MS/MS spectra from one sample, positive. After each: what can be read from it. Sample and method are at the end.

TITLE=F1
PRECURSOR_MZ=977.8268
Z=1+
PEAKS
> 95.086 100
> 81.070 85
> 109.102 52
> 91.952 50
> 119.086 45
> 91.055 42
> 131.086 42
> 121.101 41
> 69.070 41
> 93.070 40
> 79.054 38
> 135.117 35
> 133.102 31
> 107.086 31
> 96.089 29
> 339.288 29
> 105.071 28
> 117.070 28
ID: Ion formula C62H109N2O6+; adduct and structure open. This ion alone may not settle the call. (p = 0.96). Eluted at 20.4 min. Collision energy 27.5.
Fragment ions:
339.288 = C21H39O3+
135.117 = C10H15+
133.102 = C10H13+
131.086 = C10H11+
121.101 = C9H13+
119.086 = C9H11+
117.070 = C9H9+
109.102 = C8H13+
107.086 = C8H11+
105.071 = C8H9+
95.086 = C7H11+
93.070 = C7H9+
91.055 = C7H7+
81.070 = C6H9+
79.054 = C6H7+
69.070 = C5H9+

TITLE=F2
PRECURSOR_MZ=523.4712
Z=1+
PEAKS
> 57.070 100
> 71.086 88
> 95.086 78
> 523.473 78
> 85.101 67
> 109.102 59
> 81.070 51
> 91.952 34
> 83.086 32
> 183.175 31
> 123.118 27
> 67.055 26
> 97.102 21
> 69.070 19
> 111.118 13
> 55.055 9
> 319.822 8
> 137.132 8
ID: Ion formula C33H63O4+; adduct and structure open. Class: Glycerolipids. (p = 1.00). Eluted at 19.7 min. Collision energy 27.5.
Fragment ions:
523.473 = precursor
183.175 = C12H23O+
137.132 = C10H17+
123.118 = C9H15+
111.118 = C8H15+
109.102 = C8H13+
97.102 = C7H13+
95.086 = C7H11+
85.101 = C6H13+
83.086 = C6H11+
81.070 = C6H9+
71.086 = C5H11+
69.070 = C5H9+
67.055 = C5H7+
57.070 = C4H9+
55.055 = C4H7+

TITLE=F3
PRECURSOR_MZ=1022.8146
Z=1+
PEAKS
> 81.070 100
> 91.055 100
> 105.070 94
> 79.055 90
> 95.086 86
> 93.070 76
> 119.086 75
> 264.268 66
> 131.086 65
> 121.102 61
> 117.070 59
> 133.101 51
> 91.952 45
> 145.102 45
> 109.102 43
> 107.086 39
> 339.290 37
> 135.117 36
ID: Ion formula C67H108NO6+; adduct and structure open. Class: Glycerolipids. (p = 0.99). Eluted at 20.0 min. Collision energy 27.5.
Fragment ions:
339.290 = C21H39O3+
264.268 = C18H34N+
145.102 = C11H13+
135.117 = C10H15+
133.101 = C10H13+
131.086 = C10H11+
121.102 = C9H13+
119.086 = C9H11+
117.070 = C9H9+
109.102 = C8H13+
107.086 = C8H11+
105.070 = C8H9+
95.086 = C7H11+
93.070 = C7H9+
91.055 = C7H7+
81.070 = C6H9+
79.055 = C6H7+

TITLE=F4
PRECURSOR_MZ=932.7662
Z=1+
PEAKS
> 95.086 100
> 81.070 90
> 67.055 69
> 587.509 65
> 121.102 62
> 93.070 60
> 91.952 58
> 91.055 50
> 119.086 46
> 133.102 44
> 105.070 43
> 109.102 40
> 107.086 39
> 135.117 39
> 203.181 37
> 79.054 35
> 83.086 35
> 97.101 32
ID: Ion formula C60H102NO6+; adduct and structure open. Class: Glycerolipids. (p = 0.99). Eluted at 19.7 min. Collision energy 27.5.
Fragment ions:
203.181 = C15H23+
135.117 = C10H15+
133.102 = C10H13+
121.102 = C9H13+
119.086 = C9H11+
109.102 = C8H13+
107.086 = C8H11+
105.070 = C8H9+
97.101 = C7H13+
95.086 = C7H11+
93.070 = C7H9+
91.055 = C7H7+
83.086 = C6H11+
81.070 = C6H9+
79.054 = C6H7+
67.055 = C5H7+

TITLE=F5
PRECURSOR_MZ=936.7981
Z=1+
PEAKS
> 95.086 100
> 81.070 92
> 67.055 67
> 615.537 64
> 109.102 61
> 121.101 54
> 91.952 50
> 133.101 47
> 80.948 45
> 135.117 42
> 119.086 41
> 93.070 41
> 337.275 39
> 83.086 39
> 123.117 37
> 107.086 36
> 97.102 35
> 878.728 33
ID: Ion formula C60H106NO6+; adduct and structure open. Class: Glycerolipids. (p = 1.00). Eluted at 20.4 min. Collision energy 27.5.
Fragment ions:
878.728 = C56H96NO6+ loss of C4H10
615.537 = C40H71O4+
337.275 = C21H37O3+
135.117 = C10H15+
133.101 = C10H13+
123.117 = C9H15+
121.101 = C9H13+
119.086 = C9H11+
109.102 = C8H13+
107.086 = C8H11+
97.102 = C7H13+
95.086 = C7H11+
93.070 = C7H9+
83.086 = C6H11+
81.070 = C6H9+
67.055 = C5H7+

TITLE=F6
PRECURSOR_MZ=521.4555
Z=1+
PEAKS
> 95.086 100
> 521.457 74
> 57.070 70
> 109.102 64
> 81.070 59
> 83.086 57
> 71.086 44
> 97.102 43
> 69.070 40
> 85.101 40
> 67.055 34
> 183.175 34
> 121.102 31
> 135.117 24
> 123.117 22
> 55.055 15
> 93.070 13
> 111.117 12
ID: Ion formula C33H61O4+; adduct and structure open. Class: Glycerolipids. (p = 0.99). Eluted at 20.1 min. Collision energy 27.5.
Fragment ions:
521.457 = precursor
183.175 = C12H23O+
135.117 = C10H15+
123.117 = C9H15+
121.102 = C9H13+
111.117 = C8H15+
109.102 = C8H13+
97.102 = C7H13+
95.086 = C7H11+
93.070 = C7H9+
85.101 = C6H13+
83.086 = C6H11+
81.070 = C6H9+
71.086 = C5H11+
69.070 = C5H9+
67.055 = C5H7+
57.070 = C4H9+
55.055 = C4H7+

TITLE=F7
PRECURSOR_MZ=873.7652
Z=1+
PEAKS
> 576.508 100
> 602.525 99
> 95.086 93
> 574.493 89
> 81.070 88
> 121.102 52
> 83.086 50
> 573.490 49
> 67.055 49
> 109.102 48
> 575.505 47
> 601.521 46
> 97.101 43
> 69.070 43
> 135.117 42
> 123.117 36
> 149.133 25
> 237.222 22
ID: Ion formula C54H101N2O6+; adduct and structure open. This ion alone may not settle the call. (p = 0.97). Eluted at 20.2 min. Collision energy 27.5.
Fragment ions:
237.222 = C16H29O+
149.133 = C11H17+
135.117 = C10H15+
123.117 = C9H15+
121.102 = C9H13+
109.102 = C8H13+
97.101 = C7H13+
95.086 = C7H11+
83.086 = C6H11+
81.070 = C6H9+
69.070 = C5H9+
67.055 = C5H7+

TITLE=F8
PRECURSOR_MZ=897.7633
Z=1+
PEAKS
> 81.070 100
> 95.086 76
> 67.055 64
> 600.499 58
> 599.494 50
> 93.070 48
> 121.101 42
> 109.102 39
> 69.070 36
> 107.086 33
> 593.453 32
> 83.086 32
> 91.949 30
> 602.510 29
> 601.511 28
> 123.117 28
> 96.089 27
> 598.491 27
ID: Ion formula C56H101N2O6+; adduct and structure open. This ion alone may not settle the call. (p = 0.93). Eluted at 19.3 min. Collision energy 27.5.
Fragment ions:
600.499 = C38H66NO4+
593.453 = C34H61N2O6+
123.117 = C9H15+
121.101 = C9H13+
109.102 = C8H13+
107.086 = C8H11+
95.086 = C7H11+
93.070 = C7H9+
83.086 = C6H11+
81.070 = C6H9+
69.070 = C5H9+
67.055 = C5H7+

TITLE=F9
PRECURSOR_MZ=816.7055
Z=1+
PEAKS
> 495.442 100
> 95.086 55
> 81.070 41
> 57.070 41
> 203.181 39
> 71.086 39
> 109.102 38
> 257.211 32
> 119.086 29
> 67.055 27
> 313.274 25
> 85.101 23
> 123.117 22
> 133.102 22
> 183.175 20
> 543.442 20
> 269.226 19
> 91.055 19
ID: triacylglycerol; TG 48:4; C51H90O6; [M+NH4]+. Eluted at 19.4 min. Collision energy 27.5.
Fragment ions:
543.442 = C35H59O4+
495.442 = C31H59O4+
313.274 = C19H37O3+
269.226 = C20H29+
257.211 = C15H29O3+
203.181 = C15H23+
183.175 = C12H23O+
133.102 = C10H13+
123.117 = C9H15+
119.086 = C9H11+
109.102 = C8H13+
95.086 = C7H11+
91.055 = C7H7+
85.101 = C6H13+
81.070 = C6H9+
71.086 = C5H11+
67.055 = C5H7+
57.070 = C4H9+

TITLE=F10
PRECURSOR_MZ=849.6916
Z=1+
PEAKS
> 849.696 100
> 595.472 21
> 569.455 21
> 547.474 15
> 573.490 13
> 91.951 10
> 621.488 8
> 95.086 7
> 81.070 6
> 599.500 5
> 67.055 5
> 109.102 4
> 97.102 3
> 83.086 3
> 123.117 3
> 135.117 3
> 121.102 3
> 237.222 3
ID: Ion formula probably C53H94NaO6+. Eluted at 19.7 min. Collision energy 27.5.
Fragment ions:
849.696 = precursor
621.488 = C39H66NaO4+
599.500 = C37H68NaO4+
237.222 = C16H29O+
135.117 = C10H15+
123.117 = C9H15+
121.102 = C9H13+
109.102 = C8H13+
97.102 = C7H13+
95.086 = C7H11+
83.086 = C6H11+
81.070 = C6H9+
67.055 = C5H7+

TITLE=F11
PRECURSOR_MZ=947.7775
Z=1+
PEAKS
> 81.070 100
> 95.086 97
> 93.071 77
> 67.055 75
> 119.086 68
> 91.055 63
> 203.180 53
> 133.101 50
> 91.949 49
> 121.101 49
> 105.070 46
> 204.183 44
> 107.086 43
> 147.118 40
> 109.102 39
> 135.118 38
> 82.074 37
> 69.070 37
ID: Ion formula C60H103N2O6+; adduct and structure open. This ion alone may not settle the call. (p = 0.93). Eluted at 19.6 min. Collision energy 27.5.
Fragment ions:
203.180 = C15H23+
147.118 = C11H15+
135.118 = C10H15+
133.101 = C10H13+
121.101 = C9H13+
119.086 = C9H11+
109.102 = C8H13+
107.086 = C8H11+
105.070 = C8H9+
95.086 = C7H11+
93.071 = C7H9+
91.055 = C7H7+
81.070 = C6H9+
69.070 = C5H9+
67.055 = C5H7+

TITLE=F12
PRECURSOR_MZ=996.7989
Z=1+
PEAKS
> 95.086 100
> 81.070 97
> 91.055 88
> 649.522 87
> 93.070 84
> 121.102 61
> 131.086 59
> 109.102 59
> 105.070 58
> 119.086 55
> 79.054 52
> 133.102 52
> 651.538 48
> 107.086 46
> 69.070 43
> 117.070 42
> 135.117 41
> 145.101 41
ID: Ion formula probably C65H106NO6+. Eluted at 20.0 min. Collision energy 27.5.
Fragment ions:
651.538 = C43H71O4+
649.522 = C43H69O4+
145.101 = C11H13+
135.117 = C10H15+
133.102 = C10H13+
131.086 = C10H11+
121.102 = C9H13+
119.086 = C9H11+
117.070 = C9H9+
109.102 = C8H13+
107.086 = C8H11+
105.070 = C8H9+
95.086 = C7H11+
93.070 = C7H9+
91.055 = C7H7+
81.070 = C6H9+
79.054 = C6H7+
69.070 = C5H9+

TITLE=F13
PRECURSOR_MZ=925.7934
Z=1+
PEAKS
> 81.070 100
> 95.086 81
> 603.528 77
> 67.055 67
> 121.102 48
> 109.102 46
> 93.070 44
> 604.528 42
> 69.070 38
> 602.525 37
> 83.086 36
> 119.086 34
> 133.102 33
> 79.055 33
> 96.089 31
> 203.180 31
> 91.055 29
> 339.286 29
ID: Ion formula C58H105N2O6+; adduct and structure open. This ion alone may not settle the call. (p = 0.97). Eluted at 20.2 min. Collision energy 27.5.
Fragment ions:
604.528 = C38H70NO4+
603.528 = C34H71N2O6+
203.180 = C15H23+
133.102 = C10H13+
121.102 = C9H13+
119.086 = C9H11+
109.102 = C8H13+
95.086 = C7H11+
93.070 = C7H9+
91.055 = C7H7+
83.086 = C6H11+
81.070 = C6H9+
79.055 = C6H7+
69.070 = C5H9+
67.055 = C5H7+

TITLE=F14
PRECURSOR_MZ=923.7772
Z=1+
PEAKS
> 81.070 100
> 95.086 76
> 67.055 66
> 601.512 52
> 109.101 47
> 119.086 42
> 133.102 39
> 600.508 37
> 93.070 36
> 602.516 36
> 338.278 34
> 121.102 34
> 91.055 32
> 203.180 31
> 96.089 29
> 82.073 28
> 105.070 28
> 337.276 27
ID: Ion formula C58H103N2O6+; adduct and structure open. This ion alone may not settle the call. (p = 0.97). Eluted at 19.7 min. Collision energy 27.5.
Fragment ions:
602.516 = C38H68NO4+
337.276 = C21H37O3+
203.180 = C15H23+
133.102 = C10H13+
121.102 = C9H13+
119.086 = C9H11+
109.101 = C8H13+
105.070 = C8H9+
95.086 = C7H11+
93.070 = C7H9+
91.055 = C7H7+
81.070 = C6H9+
67.055 = C5H7+

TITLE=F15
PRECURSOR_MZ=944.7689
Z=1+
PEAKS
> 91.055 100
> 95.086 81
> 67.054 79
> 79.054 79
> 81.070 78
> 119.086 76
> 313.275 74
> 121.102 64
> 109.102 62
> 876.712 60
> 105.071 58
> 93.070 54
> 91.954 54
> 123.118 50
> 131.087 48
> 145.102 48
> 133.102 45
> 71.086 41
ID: Ion formula C61H102NO6+; adduct and structure open. Class: Glycerolipids. (p = 1.00). Eluted at 19.9 min. Collision energy 27.5.
Fragment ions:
876.712 = C56H94NO6+ loss of C5H8
313.275 = C19H37O3+
145.102 = C11H13+
133.102 = C10H13+
131.087 = C10H11+
123.118 = C9H15+
121.102 = C9H13+
119.086 = C9H11+
109.102 = C8H13+
105.071 = C8H9+
95.086 = C7H11+
93.070 = C7H9+
91.055 = C7H7+
81.070 = C6H9+
79.054 = C6H7+
71.086 = C5H11+
67.054 = C5H7+

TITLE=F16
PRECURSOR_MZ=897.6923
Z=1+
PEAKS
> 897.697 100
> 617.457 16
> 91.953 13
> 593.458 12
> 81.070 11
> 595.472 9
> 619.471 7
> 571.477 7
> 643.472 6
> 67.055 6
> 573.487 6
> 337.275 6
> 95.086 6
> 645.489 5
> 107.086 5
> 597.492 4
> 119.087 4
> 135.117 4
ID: C57H94NaO6+; most likely C57H94O6 as [M+Na]+. No structure assigned. Class: Glycerolipids. (p = 0.92). Eluted at 19.0 min. Collision energy 27.5.
Fragment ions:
897.697 = precursor
571.477 = C37H63O4+
337.275 = C21H37O3+
135.117 = C10H15+
119.087 = C9H11+
107.086 = C8H11+
95.086 = C7H11+
81.070 = C6H9+
67.055 = C5H7+

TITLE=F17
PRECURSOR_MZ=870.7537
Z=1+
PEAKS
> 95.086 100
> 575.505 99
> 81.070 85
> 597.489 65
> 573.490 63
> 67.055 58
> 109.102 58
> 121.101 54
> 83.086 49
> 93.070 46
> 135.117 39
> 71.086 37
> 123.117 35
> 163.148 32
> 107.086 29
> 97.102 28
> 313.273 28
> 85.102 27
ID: Ion formula C55H100NO6+; adduct and structure open. Class: Glycerolipids. (p = 1.00). Eluted at 20.1 min. Collision energy 27.5.
Fragment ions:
597.489 = C39H65O4+
575.505 = C37H67O4+
573.490 = C37H65O4+
313.273 = C19H37O3+
163.148 = C12H19+
135.117 = C10H15+
123.117 = C9H15+
121.101 = C9H13+
109.102 = C8H13+
107.086 = C8H11+
97.102 = C7H13+
95.086 = C7H11+
93.070 = C7H9+
85.102 = C6H13+
83.086 = C6H11+
81.070 = C6H9+
71.086 = C5H11+
67.055 = C5H7+

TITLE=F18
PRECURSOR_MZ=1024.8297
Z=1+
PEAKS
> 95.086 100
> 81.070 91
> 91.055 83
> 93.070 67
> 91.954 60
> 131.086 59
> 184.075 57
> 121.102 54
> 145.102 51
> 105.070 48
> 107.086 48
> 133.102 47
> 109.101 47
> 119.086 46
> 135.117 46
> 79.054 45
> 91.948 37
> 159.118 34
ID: Precursor ion composition C67H110NO6+; no structure assigned. Eluted at 20.3 min. Collision energy 27.5.
Fragment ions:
184.075 = C12H10NO+
159.118 = C12H15+
145.102 = C11H13+
135.117 = C10H15+
133.102 = C10H13+
131.086 = C10H11+
121.102 = C9H13+
119.086 = C9H11+
109.101 = C8H13+
107.086 = C8H11+
105.070 = C8H9+
95.086 = C7H11+
93.070 = C7H9+
91.055 = C7H7+
81.070 = C6H9+
79.054 = C6H7+

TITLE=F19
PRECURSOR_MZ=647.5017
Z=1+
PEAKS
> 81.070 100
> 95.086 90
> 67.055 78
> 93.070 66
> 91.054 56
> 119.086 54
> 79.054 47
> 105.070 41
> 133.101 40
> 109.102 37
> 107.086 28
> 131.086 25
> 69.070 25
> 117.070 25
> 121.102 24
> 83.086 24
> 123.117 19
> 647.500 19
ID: Ion formula C41H68NaO4+; adduct and structure open. This ion alone may not settle the call. (p = 0.97). Eluted at 20.0 min. Collision energy 27.5.
Fragment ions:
647.500 = precursor
133.101 = C10H13+
131.086 = C10H11+
123.117 = C9H15+
121.102 = C9H13+
119.086 = C9H11+
117.070 = C9H9+
109.102 = C8H13+
107.086 = C8H11+
105.070 = C8H9+
95.086 = C7H11+
93.070 = C7H9+
91.054 = C7H7+
83.086 = C6H11+
81.070 = C6H9+
79.054 = C6H7+
69.070 = C5H9+
67.055 = C5H7+

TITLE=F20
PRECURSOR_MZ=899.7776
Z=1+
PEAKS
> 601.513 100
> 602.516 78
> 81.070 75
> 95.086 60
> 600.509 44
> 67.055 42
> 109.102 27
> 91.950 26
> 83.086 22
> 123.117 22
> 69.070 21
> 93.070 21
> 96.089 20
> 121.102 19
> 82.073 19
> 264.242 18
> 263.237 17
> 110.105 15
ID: Ion formula C56H103N2O6+; adduct and structure open. This ion alone may not settle the call. (p = 0.96). Eluted at 19.9 min. Collision energy 27.5.
Fragment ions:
602.516 = C38H68NO4+
601.513 = C34H69N2O6+
263.237 = C18H31O+
123.117 = C9H15+
121.102 = C9H13+
109.102 = C8H13+
95.086 = C7H11+
93.070 = C7H9+
83.086 = C6H11+
81.070 = C6H9+
69.070 = C5H9+
67.055 = C5H7+

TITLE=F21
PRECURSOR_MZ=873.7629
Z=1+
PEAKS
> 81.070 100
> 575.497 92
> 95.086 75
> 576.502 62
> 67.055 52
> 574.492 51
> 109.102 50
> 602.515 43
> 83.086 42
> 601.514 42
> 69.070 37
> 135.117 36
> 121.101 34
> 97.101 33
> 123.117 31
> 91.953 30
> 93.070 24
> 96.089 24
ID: Ion formula C54H101N2O6+; adduct and structure open. This ion alone may not settle the call. (p = 0.91). Eluted at 19.9 min. Collision energy 27.5.
Fragment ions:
602.515 = C38H68NO4+
601.514 = C34H69N2O6+
576.502 = C36H66NO4+
575.497 = C32H67N2O6+
135.117 = C10H15+
123.117 = C9H15+
121.101 = C9H13+
109.102 = C8H13+
97.101 = C7H13+
95.086 = C7H11+
93.070 = C7H9+
83.086 = C6H11+
81.070 = C6H9+
69.070 = C5H9+
67.055 = C5H7+

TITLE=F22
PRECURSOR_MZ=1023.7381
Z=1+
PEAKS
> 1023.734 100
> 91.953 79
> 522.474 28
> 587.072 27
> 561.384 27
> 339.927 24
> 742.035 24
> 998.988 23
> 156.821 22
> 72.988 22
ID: Unassigned. Eluted at 19.2 min. Collision energy 27.5.

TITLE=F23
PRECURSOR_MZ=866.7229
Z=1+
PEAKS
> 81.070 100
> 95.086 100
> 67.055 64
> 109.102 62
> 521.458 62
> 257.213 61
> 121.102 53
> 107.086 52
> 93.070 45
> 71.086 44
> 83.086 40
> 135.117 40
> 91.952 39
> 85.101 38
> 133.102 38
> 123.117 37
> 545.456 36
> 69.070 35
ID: Ion formula probably C55H96NO6+. Eluted at 19.1 min. Collision energy 27.5.
Fragment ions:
545.456 = C35H61O4+
521.458 = C33H61O4+
257.213 = C15H29O3+
135.117 = C10H15+
133.102 = C10H13+
123.117 = C9H15+
121.102 = C9H13+
109.102 = C8H13+
107.086 = C8H11+
95.086 = C7H11+
93.070 = C7H9+
85.101 = C6H13+
83.086 = C6H11+
81.070 = C6H9+
71.086 = C5H11+
69.070 = C5H9+
67.055 = C5H7+

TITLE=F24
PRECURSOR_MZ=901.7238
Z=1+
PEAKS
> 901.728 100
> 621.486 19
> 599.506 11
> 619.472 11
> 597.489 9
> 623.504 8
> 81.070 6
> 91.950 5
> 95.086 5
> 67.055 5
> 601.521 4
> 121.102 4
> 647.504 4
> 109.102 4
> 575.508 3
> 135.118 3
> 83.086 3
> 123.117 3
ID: C57H98NaO6+; most likely C57H98O6 as [M+Na]+. No structure assigned. Class: Glycerolipids. (p = 0.93). Eluted at 20.1 min. Collision energy 27.5.
Fragment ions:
901.728 = precursor
135.118 = C10H15+
123.117 = C9H15+
121.102 = C9H13+
109.102 = C8H13+
95.086 = C7H11+
83.086 = C6H11+
81.070 = C6H9+
67.055 = C5H7+

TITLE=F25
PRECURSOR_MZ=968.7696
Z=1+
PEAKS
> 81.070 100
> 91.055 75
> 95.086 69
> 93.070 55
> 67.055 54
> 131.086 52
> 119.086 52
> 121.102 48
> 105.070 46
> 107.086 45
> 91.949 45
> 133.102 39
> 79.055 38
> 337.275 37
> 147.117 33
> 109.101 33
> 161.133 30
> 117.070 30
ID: C63H102NO6+; most likely C63H98O6 as [M+NH4]+. No structure assigned. Class: Glycerolipids. (p = 0.99). Eluted at 19.0 min. Collision energy 27.5.
Fragment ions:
337.275 = C21H37O3+
161.133 = C12H17+
147.117 = C11H15+
133.102 = C10H13+
131.086 = C10H11+
121.102 = C9H13+
119.086 = C9H11+
117.070 = C9H9+
109.101 = C8H13+
107.086 = C8H11+
105.070 = C8H9+
95.086 = C7H11+
93.070 = C7H9+
91.055 = C7H7+
81.070 = C6H9+
79.055 = C6H7+
67.055 = C5H7+

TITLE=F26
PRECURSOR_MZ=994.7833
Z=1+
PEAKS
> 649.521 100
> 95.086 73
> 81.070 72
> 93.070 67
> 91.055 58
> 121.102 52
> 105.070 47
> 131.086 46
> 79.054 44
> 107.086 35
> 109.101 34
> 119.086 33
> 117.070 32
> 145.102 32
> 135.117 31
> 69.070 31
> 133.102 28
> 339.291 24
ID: Ion formula C65H104NO6+; adduct and structure open. Class: Glycerolipids. (p = 1.00). Eluted at 19.6 min. Collision energy 27.5.
Fragment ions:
649.521 = C43H69O4+
339.291 = C21H39O3+
145.102 = C11H13+
135.117 = C10H15+
133.102 = C10H13+
131.086 = C10H11+
121.102 = C9H13+
119.086 = C9H11+
117.070 = C9H9+
109.101 = C8H13+
107.086 = C8H11+
105.070 = C8H9+
95.086 = C7H11+
93.070 = C7H9+
91.055 = C7H7+
81.070 = C6H9+
79.054 = C6H7+
69.070 = C5H9+

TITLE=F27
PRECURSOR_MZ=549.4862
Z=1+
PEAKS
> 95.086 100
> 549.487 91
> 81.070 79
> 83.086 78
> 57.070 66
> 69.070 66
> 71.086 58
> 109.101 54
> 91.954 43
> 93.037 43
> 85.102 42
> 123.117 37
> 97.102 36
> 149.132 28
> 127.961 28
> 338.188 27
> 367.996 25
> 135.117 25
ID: C35H65O4+; most likely C35H66O5 as [M+H-H2O]+. No structure assigned. Class: Glycerolipids. (p = 0.92). Eluted at 20.0 min. Collision energy 27.5.
Fragment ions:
549.487 = precursor
149.132 = C11H17+
135.117 = C10H15+
123.117 = C9H15+
109.101 = C8H13+
97.102 = C7H13+
95.086 = C7H11+
85.102 = C6H13+
83.086 = C6H11+
81.070 = C6H9+
71.086 = C5H11+
69.070 = C5H9+
57.070 = C4H9+

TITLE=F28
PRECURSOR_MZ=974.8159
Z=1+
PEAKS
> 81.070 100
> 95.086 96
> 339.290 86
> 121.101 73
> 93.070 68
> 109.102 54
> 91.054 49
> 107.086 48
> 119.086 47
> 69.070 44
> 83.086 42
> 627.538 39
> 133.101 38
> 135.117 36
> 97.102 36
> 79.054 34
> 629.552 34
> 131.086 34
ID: Level 3: TG 60:9 | C63H104O6 | [M+NH4]+. Only the total of carbons and double bonds is known. Eluted at 20.6 min. Collision energy 27.5.
Fragment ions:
629.552 = C41H73O4+
627.538 = C41H71O4+
339.290 = C21H39O3+
135.117 = C10H15+
133.101 = C10H13+
131.086 = C10H11+
121.101 = C9H13+
119.086 = C9H11+
109.102 = C8H13+
107.086 = C8H11+
97.102 = C7H13+
95.086 = C7H11+
93.070 = C7H9+
91.054 = C7H7+
83.086 = C6H11+
81.070 = C6H9+
79.054 = C6H7+
69.070 = C5H9+

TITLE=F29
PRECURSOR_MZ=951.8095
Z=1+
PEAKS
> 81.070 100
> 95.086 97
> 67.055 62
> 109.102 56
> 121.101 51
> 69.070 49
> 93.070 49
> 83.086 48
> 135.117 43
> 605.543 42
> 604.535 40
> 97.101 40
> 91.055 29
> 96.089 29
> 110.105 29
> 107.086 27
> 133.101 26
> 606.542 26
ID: Ion formula C60H107N2O6+; adduct and structure open. This ion alone may not settle the call. (p = 0.96). Eluted at 20.4 min. Collision energy 27.5.
Fragment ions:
135.117 = C10H15+
133.101 = C10H13+
121.101 = C9H13+
109.102 = C8H13+
107.086 = C8H11+
97.101 = C7H13+
95.086 = C7H11+
93.070 = C7H9+
91.055 = C7H7+
83.086 = C6H11+
81.070 = C6H9+
69.070 = C5H9+
67.055 = C5H7+

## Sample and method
Acquired on: Thermo Q Exactive Orbitrap
Run type: pooled QC
Sample: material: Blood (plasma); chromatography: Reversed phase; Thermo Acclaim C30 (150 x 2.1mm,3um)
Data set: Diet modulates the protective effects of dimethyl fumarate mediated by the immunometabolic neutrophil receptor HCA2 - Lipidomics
